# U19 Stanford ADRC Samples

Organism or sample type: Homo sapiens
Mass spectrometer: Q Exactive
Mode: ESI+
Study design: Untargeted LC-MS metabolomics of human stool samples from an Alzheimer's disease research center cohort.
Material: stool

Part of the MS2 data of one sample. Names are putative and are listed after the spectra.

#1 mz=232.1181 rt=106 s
84.0446 30
97.0651 24 C6H9O+ loss of C4H9NO4
99.0442 32 C5H7O2+ loss of C5H11NO3
102.0551 100
151.0757 23 C9H11O2+ loss of CH7NO3
155.0707 33 C8H11O3+ loss of C2H7NO2
169.0860 24 C9H13O3+ loss of CH5NO2
179.1070 18
197.0813 24 C10H13O4+ loss of H2O + NH3
232.1181 34 C10H18NO5+ precursor
#2 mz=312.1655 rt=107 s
69.0702 15 C5H9+
85.0286 100 C4H5O2+
87.0442 12 C4H7O2+
87.0806 28 C5H11O+
97.0285 28 C5H5O2+
103.0391 21 C4H7O3+
127.0392 33 C6H7O3+ loss of C6H19NO5
133.0861 13 C6H13O3+ loss of C6H13NO5
145.0499 62 C6H9O4+ loss of C6H17NO4
177.0502 20
#3 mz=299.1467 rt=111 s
70.0655 22 C4H8N+
84.0445 12 C4H6NO+
86.0966 15 C5H12N+
87.0441 12 C4H7O2+
89.0597 16 C4H9O2+
129.0661 12 C5H9N2O2+ loss of C6H10N4O2
169.0971 11 C8H13N2O2+ loss of C3H6N4O2
197.1290 24
281.1363 14 C11H17N6O3+ loss of H2O
299.1467 100 C11H19N6O4+ precursor
#4 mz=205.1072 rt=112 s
81.0701 22 C6H9+ loss of C3H8O5
95.0855 24 C7H11+ loss of C2H6O5
105.0703 16 C8H9+ loss of CH8O5
109.0651 13 C7H9O+ loss of C2H8O4
123.0807 100 C8H11O+ loss of CH6O4
124.0843 15
141.0914 23 C8H13O2+ loss of CH2O2 + H2O
151.0756 71 C9H11O2+ loss of 3 H2O
169.0860 47 C9H13O3+ loss of 2 H2O
187.0969 37 C9H15O4+ loss of H2O
#5 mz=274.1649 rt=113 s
74.0603 11 C3H8NO+
74.0967 100 C4H12N+
111.0442 10 C6H7O2+ loss of C7H17NO3
116.0343 17 C4H6NO3+ loss of C9H18O2
123.0810 9 C8H11O+ loss of C5H13NO4
168.1022 9 C9H14NO2+ loss of C4H10O3
193.0867 9 C11H13O3+ loss of C2H11NO2
239.0910 11
239.1288 9 C13H19O4+ loss of H2O + NH3
257.1381 10 C13H21O5+ loss of NH3
#6 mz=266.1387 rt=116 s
87.0442 36 C4H7O2+ loss of C10H13NO2
88.0477 1
99.0441 2
120.0810 1
136.1124 2
148.0759 8 C9H10NO+ loss of C5H10O3
149.0791 1
180.1022 70 C10H14NO2+ loss of C4H6O2
181.1056 7
266.1388 100 C14H20NO4+ precursor
#7 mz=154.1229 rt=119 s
58.0656 14 C3H8N+ loss of C6H8O
72.9374 3
93.0700 3 C7H9+ loss of C2H7NO
95.0493 7 C6H7O+ loss of C3H9N
95.0856 9 C7H11+ loss of C2H5NO
109.0650 4 C7H9O+ loss of C2H7N
109.1014 4 C8H13+ loss of CH3NO
113.9639 6
127.0393 3
154.1228 100 C9H16NO+ precursor
#8 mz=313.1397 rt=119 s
87.0442 27 C4H7O2+
89.0598 69 C4H9O2+
103.0391 100 C4H7O3+
131.0706 18 C6H11O3+ loss of C8H10N2O3
133.0862 26 C6H13O3+ loss of C8H8N2O3
208.0972 17 C11H14NO3+ loss of C3H7NO3
236.0920 41 C12H14NO4+ loss of C2H7NO2
260.0919 29 C14H14NO4+ loss of 2 H2O + NH3
278.1024 29 C14H16NO5+ loss of H2O + NH3
297.1547 29

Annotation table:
1 (232.1181): Composition C10H18NO5+; not identified further. (p = 0.97)
2 (312.1655): C12H26NO8+; most likely C12H22O8 as [M+NH4]+. No structure assigned.
3 (299.1467): C11H19N6O4+ fits the precursor and fragments; [M+H]+ of C11H18N6O4. Structure not assigned.
4 (205.1072): C9H17O5+; most likely C9H16O5 as [M+H]+. No structure assigned.
5 (274.1649): Tentative composition C13H24NO5+. (p = 0.84)
6 (266.1387): Composition C14H20NO4+; not identified further. (p = 0.99)
7 (154.1229): Composition C9H16NO+; not identified further.
8 (313.1397): Composition C14H21N2O6+; not identified further.
